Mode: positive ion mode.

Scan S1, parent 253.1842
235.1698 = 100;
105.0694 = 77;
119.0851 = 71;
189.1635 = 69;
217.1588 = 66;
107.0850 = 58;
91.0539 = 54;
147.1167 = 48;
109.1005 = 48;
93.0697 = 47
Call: Composition C15H25O3+; not identified further. Estimated probability 1.00. Elutes at 306 s.

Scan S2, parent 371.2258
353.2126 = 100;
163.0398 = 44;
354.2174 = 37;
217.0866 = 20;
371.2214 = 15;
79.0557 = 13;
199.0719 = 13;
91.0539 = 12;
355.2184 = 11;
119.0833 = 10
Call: Composition C23H31O4+; not identified further. Estimated probability 0.99. Elutes at 316 s.

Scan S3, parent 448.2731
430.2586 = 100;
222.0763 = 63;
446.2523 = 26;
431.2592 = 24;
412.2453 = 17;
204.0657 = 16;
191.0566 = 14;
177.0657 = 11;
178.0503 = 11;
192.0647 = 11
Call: Fragment formulas: 430.2586 C25H36NO5+, 222.0763 C11H12NO4+. C25H38NO6+; most likely C25H37NO6 as [M+H]+. No structure assigned. Estimated probability 0.94. Elutes at 318 s.

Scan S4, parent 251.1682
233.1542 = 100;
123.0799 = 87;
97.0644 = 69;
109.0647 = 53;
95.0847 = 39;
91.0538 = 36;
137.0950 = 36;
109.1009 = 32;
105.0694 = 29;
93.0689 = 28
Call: Peaks explained: 233.1542 C15H21O2+, 123.0799 C8H11O+, 109.0647 C7H9O+, 97.0644 C6H9O+, 95.0847 C7H11+, 91.0538 C7H7+. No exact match. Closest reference: 8-[3-oxo-2-[(E)-pent-2-enyl]cyclopenten-1-yl]octanoic acid, CCC=CCC1=C(CCCCCCCC(=O)O)CCC1=O ([M+H]+ 293.2111), shifted by -42.0470 (-C3H6). Formula C15H22O3, [M+H]+. Treat the relationship as a lead only. Elutes at 321 s.

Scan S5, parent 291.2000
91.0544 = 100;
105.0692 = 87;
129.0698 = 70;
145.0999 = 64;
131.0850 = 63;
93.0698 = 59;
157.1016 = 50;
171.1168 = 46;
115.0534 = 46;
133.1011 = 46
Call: Assigned ions: 105.0692 C8H9+, 91.0544 C7H7+. Composition C18H27O3+; not identified further. Estimated probability 1.00. Elutes at 322 s.

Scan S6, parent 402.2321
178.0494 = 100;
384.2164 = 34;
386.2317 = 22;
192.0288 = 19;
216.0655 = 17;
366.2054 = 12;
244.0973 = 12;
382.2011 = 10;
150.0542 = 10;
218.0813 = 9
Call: Main product ions: 384.2164 C23H30NO4+, 366.2054 C23H28NO3+, 244.0973 C14H14NO3+, 216.0655 C12H10NO3+, 192.0288 C9H6NO4+, 178.0494 C9H8NO3+. C23H32NO5+; most likely C23H31NO5 as [M+H]+. No structure assigned. Estimated probability 0.97. Elutes at 323 s.

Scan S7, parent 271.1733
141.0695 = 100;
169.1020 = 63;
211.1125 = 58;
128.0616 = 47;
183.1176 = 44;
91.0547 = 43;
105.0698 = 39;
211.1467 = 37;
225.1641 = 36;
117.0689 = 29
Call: Peaks explained: 211.1125 C15H15O+, 169.1020 C13H13+, 141.0695 C11H9+. Composition C18H23O2+; not identified further. Estimated probability 1.00. Elutes at 330 s.

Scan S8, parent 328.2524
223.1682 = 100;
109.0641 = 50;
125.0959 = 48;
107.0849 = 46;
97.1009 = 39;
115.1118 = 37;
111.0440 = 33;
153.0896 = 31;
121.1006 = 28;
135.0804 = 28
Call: Fragment formulas: 223.1682 C14H23O2+, 125.0959 C8H13O+, 109.0641 C7H9O+. Composition C18H34NO4+; not identified further. Estimated probability 0.99. Elutes at 335 s.

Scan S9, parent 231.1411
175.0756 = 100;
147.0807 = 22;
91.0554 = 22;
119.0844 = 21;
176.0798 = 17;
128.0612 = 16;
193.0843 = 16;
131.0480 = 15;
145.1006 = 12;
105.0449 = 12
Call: Composition C15H19O2+; not identified further. Estimated probability 1.00. Elutes at 337 s.

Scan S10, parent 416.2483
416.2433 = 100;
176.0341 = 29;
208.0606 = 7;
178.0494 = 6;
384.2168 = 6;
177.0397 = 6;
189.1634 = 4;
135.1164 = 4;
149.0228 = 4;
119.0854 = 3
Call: Fragment formulas: 384.2168 C23H30NO4+, 208.0606 C10H10NO4+, 178.0494 C9H8NO3+, 176.0341 C9H6NO3+. C24H34NO5+; most likely C24H33NO5 as [M+H]+. No structure assigned. Estimated probability 0.91. Elutes at 341 s.
Ranked candidates for C24H33NO5 [M+H]+: COC1NC(=O)c2cc(O)c3c(c21)OC1(C3)C(C)CCC2C(C)(C)C(O)CCC21C (in silico): 0.13; COC1NC(=O)c2cc(O)c3c(c21)OC12CCC(O)C(C)(C)C1CCC(C)C2(C)C3: 0.05; none of these: 0.82

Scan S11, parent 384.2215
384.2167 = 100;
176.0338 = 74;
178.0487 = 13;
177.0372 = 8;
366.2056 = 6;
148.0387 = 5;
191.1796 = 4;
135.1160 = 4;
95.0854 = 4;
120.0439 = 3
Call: Fragments: 366.2056 C23H28NO3+, 191.1796 C14H23+, 178.0487 C9H8NO3+, 176.0338 C9H6NO3+, 148.0387 C8H6NO2+, 135.1160 C10H15+. C23H30NO4+; most likely C23H29NO4 as [M+H]+. No structure assigned. Likely class: Isoindoles and derivatives. Estimated probability 0.93. Elutes at 342 s.
Ranked candidates: CC1CCC2C(C)(C)C(O)CCC2(C)C12Cc1c(O)cc3c(c1O2)C=NC3=O as [M+H]+ (in silico): 0.09; Chartarlactam J, CC1CCC2C(C)(C)C(O)C(O)CC2(C)C12Cc1c(O)cc3c(c1O2)CN=C3O as [M+H-H2O]+: 0.07; none of these: 0.84

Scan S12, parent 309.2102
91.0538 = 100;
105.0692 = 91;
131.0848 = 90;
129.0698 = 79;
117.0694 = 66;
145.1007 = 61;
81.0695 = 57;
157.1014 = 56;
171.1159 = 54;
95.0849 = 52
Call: Fragment formulas: 131.0848 C10H11+, 105.0692 C8H9+, 91.0538 C7H7+. Best ion formula, uncertain: C18H29O4+. Estimated probability 0.63. Elutes at 342 s.

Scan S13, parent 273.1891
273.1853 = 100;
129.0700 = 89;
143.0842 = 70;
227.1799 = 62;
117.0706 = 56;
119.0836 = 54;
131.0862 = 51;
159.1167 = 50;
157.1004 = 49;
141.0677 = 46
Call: Best ion formula, uncertain: C18H25O2+. Estimated probability 0.58. Elutes at 343 s.

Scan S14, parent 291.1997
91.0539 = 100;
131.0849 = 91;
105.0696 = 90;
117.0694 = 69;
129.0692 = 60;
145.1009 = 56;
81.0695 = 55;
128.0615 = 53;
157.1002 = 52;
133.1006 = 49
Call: Main product ions: 131.0849 C10H11+, 105.0696 C8H9+, 91.0539 C7H7+. Composition C18H27O3+; not identified further. Estimated probability 1.00. Elutes at 351 s.

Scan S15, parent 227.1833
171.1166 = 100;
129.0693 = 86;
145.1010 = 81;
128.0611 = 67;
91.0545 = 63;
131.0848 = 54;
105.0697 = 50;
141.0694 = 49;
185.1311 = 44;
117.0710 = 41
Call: Main product ions: 171.1166 C13H15+, 129.0693 C10H9+. Composition C17H23+; not identified further. Estimated probability 1.00. Elutes at 352 s.

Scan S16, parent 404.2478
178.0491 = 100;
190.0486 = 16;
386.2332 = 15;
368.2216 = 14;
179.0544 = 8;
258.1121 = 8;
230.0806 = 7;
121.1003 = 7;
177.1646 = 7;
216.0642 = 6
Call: Fragments: 386.2332 C23H32NO4+, 190.0486 C10H8NO3+, 178.0491 C9H8NO3+. C23H34NO5+; most likely C23H33NO5 as [M+H]+. No structure assigned. Estimated probability 0.96. Elutes at 361 s.
Ranked candidates for C23H33NO5 [M+H]+: Chartarutine A, CC(=CCc1c(O)cc2c(c1O)CNC2=O)CCC=C(C)CCC(O)C(C)(C)O: 0.14; CC(=CCCC1(C)Oc2c(c(O)cc3c2CNC3=O)CC1O)CCCC(C)(C)O: 0.07; none of these: 0.79

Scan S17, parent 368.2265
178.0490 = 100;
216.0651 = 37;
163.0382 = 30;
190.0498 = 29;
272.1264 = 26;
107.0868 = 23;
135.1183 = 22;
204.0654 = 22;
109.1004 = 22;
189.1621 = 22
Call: Fragment formulas: 216.0651 C12H10NO3+, 178.0490 C9H8NO3+, 163.0382 C9H7O3+. Composition C23H30NO3+; not identified further. Estimated probability 0.93. Elutes at 364 s.

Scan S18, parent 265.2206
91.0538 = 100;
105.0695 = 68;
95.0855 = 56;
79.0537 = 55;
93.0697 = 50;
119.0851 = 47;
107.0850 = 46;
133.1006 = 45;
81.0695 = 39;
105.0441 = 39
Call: Fragments: 105.0695 C8H9+, 91.0538 C7H7+. Composition C17H29O2+; not identified further. Estimated probability 0.99. Elutes at 365 s.

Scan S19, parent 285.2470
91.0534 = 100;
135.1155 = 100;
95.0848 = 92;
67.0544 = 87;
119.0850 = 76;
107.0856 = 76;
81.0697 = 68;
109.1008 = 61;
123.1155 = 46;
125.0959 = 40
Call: Main product ions: 135.1155 C10H15+, 95.0848 C7H11+, 91.0534 C7H7+. Composition C17H33O3+; not identified further. Estimated probability 0.99. Elutes at 369 s.

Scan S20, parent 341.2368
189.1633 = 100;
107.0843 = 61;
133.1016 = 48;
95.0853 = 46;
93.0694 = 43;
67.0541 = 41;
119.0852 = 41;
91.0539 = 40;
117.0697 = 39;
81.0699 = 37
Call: Fragment formulas: 189.1633 C14H21+, 133.1016 C10H13+, 107.0843 C8H11+. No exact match. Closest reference: Oxandrolone, CC12COC(=O)CC1CCC1C2CCC2(C)C1CCC2(C)O ([M+H]+ 307.2268), shifted by +34.0055 (+H2O2). That gives C19H32O5 ([M+H]+). The scaffold is a hypothesis. Elutes at 375 s.

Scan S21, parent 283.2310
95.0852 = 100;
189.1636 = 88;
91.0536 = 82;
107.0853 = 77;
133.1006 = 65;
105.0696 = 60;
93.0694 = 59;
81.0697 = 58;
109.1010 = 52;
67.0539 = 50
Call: Peaks explained: 189.1636 C14H21+, 107.0853 C8H11+, 95.0852 C7H11+, 91.0536 C7H7+. Composition C17H31O3+; not identified further. Estimated probability 0.99. Elutes at 378 s.

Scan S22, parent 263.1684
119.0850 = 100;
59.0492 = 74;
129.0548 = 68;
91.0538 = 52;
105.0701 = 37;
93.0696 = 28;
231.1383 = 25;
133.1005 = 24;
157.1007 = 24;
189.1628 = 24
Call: Peaks explained: 119.0850 C9H11+, 59.0492 C3H7O+. Formula only (level 4): ion C16H23O3+; adduct uncertain. Elutes at 384 s.

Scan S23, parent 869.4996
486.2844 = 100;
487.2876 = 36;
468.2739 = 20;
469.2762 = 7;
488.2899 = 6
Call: Unassigned. Elutes at 386 s.

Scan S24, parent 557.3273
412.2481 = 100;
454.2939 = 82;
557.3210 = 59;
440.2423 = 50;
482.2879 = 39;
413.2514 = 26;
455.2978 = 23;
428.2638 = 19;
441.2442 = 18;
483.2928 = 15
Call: Assigned ions: 454.2939 C28H40NO4+, 412.2481 C25H34NO4+. C31H45N2O7+; most likely C31H44N2O7 as [M+H]+. No structure assigned. Likely class: Carboxylic acids and derivatives. Estimated probability 0.95. Elutes at 387 s.

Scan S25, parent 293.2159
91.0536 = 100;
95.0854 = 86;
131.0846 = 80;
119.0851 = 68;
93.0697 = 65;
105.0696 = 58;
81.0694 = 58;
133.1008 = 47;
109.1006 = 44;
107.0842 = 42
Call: Assigned ions: 131.0846 C10H11+, 119.0851 C9H11+, 95.0854 C7H11+, 91.0536 C7H7+. Composition C18H29O3+; not identified further. Estimated probability 0.99. Elutes at 394 s.

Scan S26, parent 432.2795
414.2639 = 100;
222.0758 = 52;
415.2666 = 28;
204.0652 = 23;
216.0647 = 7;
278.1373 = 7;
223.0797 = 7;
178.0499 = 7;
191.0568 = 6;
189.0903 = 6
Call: C25H38NO5+; most likely C25H37NO5 as [M+H]+. No structure assigned. Estimated probability 0.97. Elutes at 395 s.

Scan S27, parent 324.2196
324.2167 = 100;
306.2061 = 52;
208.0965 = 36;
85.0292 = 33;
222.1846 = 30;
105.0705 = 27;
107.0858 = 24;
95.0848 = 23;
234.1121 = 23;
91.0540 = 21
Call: Fragment formulas: 306.2061 C18H28NO3+, 208.0965 C11H14NO3+. Composition C18H30NO4+; not identified further. Estimated probability 0.94. Elutes at 397 s.

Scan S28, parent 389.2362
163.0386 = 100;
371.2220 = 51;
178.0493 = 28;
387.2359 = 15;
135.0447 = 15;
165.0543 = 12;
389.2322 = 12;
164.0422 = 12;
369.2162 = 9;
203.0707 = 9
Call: Main product ions: 371.2220 C23H31O4+, 163.0386 C9H7O3+. Formula only (level 4): C23H32O5, [M+H]+. Elutes at 399 s.

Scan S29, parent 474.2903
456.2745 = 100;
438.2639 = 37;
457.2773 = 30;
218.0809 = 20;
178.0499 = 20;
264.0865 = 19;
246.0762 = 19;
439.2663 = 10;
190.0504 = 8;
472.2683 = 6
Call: Fragments: 456.2745 C27H38NO5+, 438.2639 C27H36NO4+. C27H40NO6+; most likely C27H39NO6 as [M+H]+. No structure assigned. Estimated probability 0.93. Elutes at 402 s.
Ranked candidates for C27H39NO6 [M+H]+: CC(=CCc1c(O)cc2c(c1O)CN(CCCC(=O)O)C2=O)CCC=C(C)CCCC(C)(C)O (in silico): 0.09; CC(=CCCC1(C)Oc2c(c(O)cc3c2CN(CCCC(=O)O)C3=O)CC1O)CCCC(C)C (in silico): 0.04; none of these: 0.87

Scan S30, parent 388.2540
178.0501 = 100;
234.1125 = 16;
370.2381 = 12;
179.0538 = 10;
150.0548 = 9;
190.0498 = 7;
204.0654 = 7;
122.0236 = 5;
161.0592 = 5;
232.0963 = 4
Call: Assigned ions: 370.2381 C23H32NO3+, 234.1125 C13H16NO3+, 178.0501 C9H8NO3+. C23H34NO4+; most likely C23H33NO4 as [M+H]+. No structure assigned. Likely class: Prenol lipids. Estimated probability 0.97. Elutes at 404 s.

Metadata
Organism or sample type: Stachybotrys
Instrument: Xevo G2 Q-Tof
Study design: Saprobic Stachybotrys fungi isolated from semi-arid regions of Brazil were cultured with different additives, likely to induce spirolactam/spirolactone metabolites. Each treatment has a matching blank (medium) sample.
Data set: Stachybotrys at
